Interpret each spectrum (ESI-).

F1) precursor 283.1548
57.034 | 51 <C3H5O->; 83.050 | 100 <C5H7O->; 99.045 | 62 <C5H7O2->
239.167 | 51
Result: Ion formula C15H23O5-; adduct and structure open. Estimated probability 0.98. Retention time: 9.0 min. Collision energy 30.

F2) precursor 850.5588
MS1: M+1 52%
168.043 | 6 <C4H11NO4P->; 267.233 | 100 <C17H31O2->; 268.236 | 12
301.217 | 13 <C20H29O2->; 302.221 | 13; 303.233 | 90 <C20H31O2->
304.236 | 6; 492.310 | 6 <C24H47NO7P->; 778.537 | 34 <C44H77NO8P- (loss of C3H4O2)>
779.541 | 4
Result: Best ion formula, uncertain: C47H81NO10P-. Estimated probability 0.61. Retention time: 9.0 min. Collision energy 30.

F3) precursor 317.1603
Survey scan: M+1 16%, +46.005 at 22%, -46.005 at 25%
57.035 | 24 <C3H5O->; 59.014 | 100 <C2H3O2->; 75.009 | 14 <C2H3O3->
87.009 | 38 <C3H3O3->; 99.045 | 50 <C5H7O2->; 113.060 | 25 <C6H9O2->
317.161 | 39 <C15H25O7- precursor>
Result: Ion formula C15H25O7-; adduct and structure open. Estimated probability 0.92. Retention time: 9.0 min. Collision energy 30.

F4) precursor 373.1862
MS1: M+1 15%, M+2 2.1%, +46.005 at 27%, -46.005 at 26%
57.035 | 16 <C3H5O->; 59.014 | 100 <C2H3O2->; 85.030 | 10 <C4H5O2->
87.009 | 19 <C3H3O3->; 97.066 | 11 <C6H9O->; 140.841 | 11
145.052 | 12; 211.185 | 11
Result: Ion formula C18H29O8-; adduct and structure open. Estimated probability 0.98. Retention time: 9.0 min. Collision energy 30.

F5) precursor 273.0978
57.035 | 19 <C3H5O->; 59.014 | 100 <C2H3O2->; 87.009 | 65 <C3H3O3->
167.073 | 18; 213.077 | 93 <C10H13O5- (loss of C2H4O2)>; 227.115 | 20
273.099 | 67 <C12H17O7- precursor>
Result: Ion formula C12H17O7-; adduct and structure open. Estimated probability 0.99. Retention time: 9.0 min. Collision energy 30.

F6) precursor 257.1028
57.035 | 68 <C3H5O->; 59.014 | 59 <C2H3O2->; 87.009 | 51 <C3H3O3->
137.061 | 40 <C8H9O2->; 153.093 | 100 <C9H13O2->; 257.104 | 87 <C12H17O6- precursor>
Result: Ion formula C12H17O6-; adduct and structure open. Estimated probability 0.99. Retention time: 9.0 min. Collision energy 30.

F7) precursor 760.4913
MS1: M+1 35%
140.012 | 15 <C2H7NO4P->; 257.230 | 18; 279.232 | 66 <C18H31O2->
295.229 | 41 <C18H31O3->; 301.217 | 100 <C20H29O2->; 421.200 | 12 <C19H34O8P->
Result: Level 3: PE 18:2_20:5 | C43H72NO8P | [M-H]-. Double-bond positions are not determined. Retention time: 9.0 min. Collision energy 30.

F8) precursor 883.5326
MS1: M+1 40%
152.996 | 13 <C3H6O5P->; 223.001 | 8 <C6H8O7P->; 241.011 | 33 <C6H10O8P->
257.229 | 10; 283.264 | 40 <C18H35O2->; 301.217 | 45 <C20H29O2->
419.258 | 15 <C21H40O6P->; 581.312 | 18; 832.725 | 7
883.532 | 100 <C47H80O13P- precursor>
Result: Head-group and chain ions give phosphatidylinositol: PI 18:0_20:5, C47H81O13P, [M-H]-. Retention time: 9.0 min. Collision energy 30.

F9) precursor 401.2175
59.014 | 100 <C2H3O2->; 97.067 | 16 <C6H9O->; 106.073 | 15
113.061 | 31 <C6H9O2->
Result: Ion formula C20H33O8-; adduct and structure open. Estimated probability 0.99. Retention time: 9.0 min. Collision energy 30.

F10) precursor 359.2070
57.035 | 16 <C3H5O->; 59.014 | 100 <C2H3O2->; 73.029 | 11 <C3H5O2->
76.029 | 9; 87.009 | 22 <C3H3O3->; 97.066 | 12 <C6H9O->
196.120 | 8
Result: Ion formula C18H31O7-; adduct and structure open. Estimated probability 0.98. Retention time: 9.0 min. Collision energy 30.

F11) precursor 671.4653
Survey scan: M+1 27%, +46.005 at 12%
73.953 | 12; 102.954 | 11; 216.857 | 12
239.202 | 20 <C15H27O2->; 253.218 | 100 <C16H29O2->; 267.233 | 76 <C17H31O2->
279.232 | 15 <C18H31O2->; 281.250 | 45; 463.397 | 13
Result: Ion C37H68O8P-, likely [M-H]- of C37H69O8P; structure open. Estimated probability 0.98. Retention time: 9.0 min. Collision energy 30.

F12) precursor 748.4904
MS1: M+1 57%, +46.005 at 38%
196.039 | 10 <C5H11NO5P->; 257.228 | 18 <C19H29->; 267.233 | 94 <C17H31O2->
268.237 | 7; 280.296 | 6; 301.217 | 100 <C20H29O2->
302.221 | 9; 464.279 | 14 <C22H43NO7P->; 674.535 | 12
748.495 | 12 <C42H71NO8P- precursor>
Result: phosphatidylethanolamine; PE 17:1_20:5; C42H72NO8P; [M-H]-. Retention time: 9.0 min. Collision energy 30.

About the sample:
Organism: Caenorhabditis elegans
Mass spectrometer: Thermo Orbitrap ID-X Tribrid
Method: negative mode lipidomics, C18
Time: day 1 adult
Genotype: wild type
Material: whole worms (day 1 adults)
Medium: NGM plates with OP50, 51 mM NaCl
Run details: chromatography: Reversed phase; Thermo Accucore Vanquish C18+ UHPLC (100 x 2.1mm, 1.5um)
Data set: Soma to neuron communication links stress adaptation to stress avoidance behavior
